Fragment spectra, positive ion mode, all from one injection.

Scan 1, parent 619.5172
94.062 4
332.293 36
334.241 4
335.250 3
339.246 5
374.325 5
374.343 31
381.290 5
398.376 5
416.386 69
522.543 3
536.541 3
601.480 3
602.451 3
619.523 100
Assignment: Likely formula C41H66N2O2 ([M+H]+, ion C41H67N2O2+). RT 11.6 min.
Structure candidates for C41H66N2O2 [M+H]+, most likely first: CCCCCCCCCCCCCCCC(=O)N(C(=O)Nc1c(C(C)C)cccc1C(C)C)c1c(C(C)C)cccc1C(C)C (in silico) (0.16); none of these (0.84)
Peak assignments: 332.293: C22H38NO+; 335.250: C23H31N2+; 339.246: C22H31N2O+; 374.343: C25H44NO+; 381.290: C25H37N2O+; 398.376: C28H48N+; 416.386: C28H50NO+; 619.523: precursor

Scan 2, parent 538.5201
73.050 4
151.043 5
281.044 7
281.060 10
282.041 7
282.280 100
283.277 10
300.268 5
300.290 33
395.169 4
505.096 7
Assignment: Likely formula C34H67NO3 ([M+H]+, ion C34H68NO3+). RT 11.7 min.
Structure candidates for C34H67NO3 [M+H]+, most likely first: 2-(hexadecanoylamino)ethyl hexadecanoate, CCCCCCCCCCCCCCCC(=O)NCCOC(=O)CCCCCCCCCCCCCCC (0.25); N-hexadecanoyl-N-(2-hydroxyethyl)hexadecanamide, CCCCCCCCCCCCCCCC(=O)N(CCO)C(=O)CCCCCCCCCCCCCCC (0.06); none of these (0.69)
Peak assignments: 282.280: C18H36NO+; 300.290: C18H38NO2+

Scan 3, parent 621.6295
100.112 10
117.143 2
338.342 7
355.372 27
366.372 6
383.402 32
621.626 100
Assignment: Likely formula C40H80N2O2 ([M+H]+, ion C40H81N2O2+). Likely class: Fatty Acyls. RT 11.8 min.
Structure candidates for C40H80N2O2 [M+H]+, most likely first: CCCCCCCCCCCCCCCCCC(=O)NCCCCCCNC(=O)CCCCCCCCCCCCCCC (in silico) (0.19); N-[(5R)-5-(hexadecanoylamino)hexyl]octadecanamide, CCCCCCCCCCCCCCCCCC(=O)NCCCCC(C)NC(=O)CCCCCCCCCCCCCCC (0.07); N-[(2R)-6-(hexadecanoylamino)hexan-2-yl]octadecanamide, CCCCCCCCCCCCCCCCCC(=O)NC(C)CCCCNC(=O)CCCCCCCCCCCCCCC (0.04); none of these (0.70)
Peak assignments: 100.112: C6H14N+; 338.342: C22H44NO+; 366.372: C24H48NO+; 383.402: C24H51N2O+; 621.626: precursor

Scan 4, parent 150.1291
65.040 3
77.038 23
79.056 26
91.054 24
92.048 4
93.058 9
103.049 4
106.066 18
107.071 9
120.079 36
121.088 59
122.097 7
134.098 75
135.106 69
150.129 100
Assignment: Ion formula C10H16N+; adduct and structure open. RT 11.9 min.
Peak assignments: 65.040: C5H5+ (C5H11N lost); 77.038: C6H5+ (C4H11N lost); 79.056: C6H7+ (C4H9N lost); 91.054: C7H7+ (C3H9N lost); 92.048: C6H6N+ (C4H10 lost); 106.066: C7H8N+ (C3H8 lost); 122.097: C8H12N+ (C2H4 lost); 134.098: C9H12N+ (CH4 lost); 150.129: precursor

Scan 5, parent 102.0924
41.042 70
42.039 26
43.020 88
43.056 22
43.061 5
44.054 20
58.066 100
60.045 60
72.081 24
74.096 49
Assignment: Ion formula C5H12NO+; adduct and structure open. RT 11.9 min.
Peak assignments: 58.066: C3H8N+ (C2H4O lost); 60.045: C2H6NO+ (C3H6 lost); 72.081: C4H10N+ (CH2O lost); 74.096: C4H12N+ (CO lost)

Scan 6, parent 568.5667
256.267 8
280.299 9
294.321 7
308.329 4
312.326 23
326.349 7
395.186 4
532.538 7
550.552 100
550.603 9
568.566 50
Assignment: Likely formula C36H73NO3 ([M+H]+, ion C36H74NO3+). RT 12.0 min.
Peak assignments: 280.299: C19H38N+; 308.329: C21H42N+; 312.326: C20H42NO+; 550.552: C36H72NO2+ (H2O lost); 568.566: precursor

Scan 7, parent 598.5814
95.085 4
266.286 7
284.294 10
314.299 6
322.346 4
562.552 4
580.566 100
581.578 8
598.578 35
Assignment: Likely formula C37H75NO4 ([M+H]+, ion C37H76NO4+). RT 12.1 min.
Peak assignments: 95.085: C7H11+; 266.286: C18H36N+; 284.294: C18H38NO+; 322.346: C22H44N+; 562.552: C37H72NO2+ (2 H2O lost); 580.566: C37H74NO3+ (H2O lost); 598.578: precursor

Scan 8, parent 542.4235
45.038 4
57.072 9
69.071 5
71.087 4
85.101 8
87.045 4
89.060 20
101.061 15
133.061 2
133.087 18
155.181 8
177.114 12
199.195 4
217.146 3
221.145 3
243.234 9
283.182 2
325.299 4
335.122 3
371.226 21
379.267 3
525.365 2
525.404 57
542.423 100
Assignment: Ion formula C27H60NO9+; adduct and structure open. RT 12.3 min.
Peak assignments: 69.071: C5H9+; 71.087: C5H11+; 85.101: C6H13+; 87.045: C4H7O2+; 89.060: C4H9O2+; 101.061: C5H9O2+; 133.087: C6H13O3+; 243.234: C15H31O2+; 371.226: C16H35O9+ (C11H25N lost); 525.404: C27H57O9+ (NH3 lost); 542.423: precursor

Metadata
Source given for the study: unidentified soil organisms
MS platform: TripleTOF 5600
Material: soil
Method: positive mode, TripleTOF 5600
Data set: Nitrogen deposition soil samples
MassIVE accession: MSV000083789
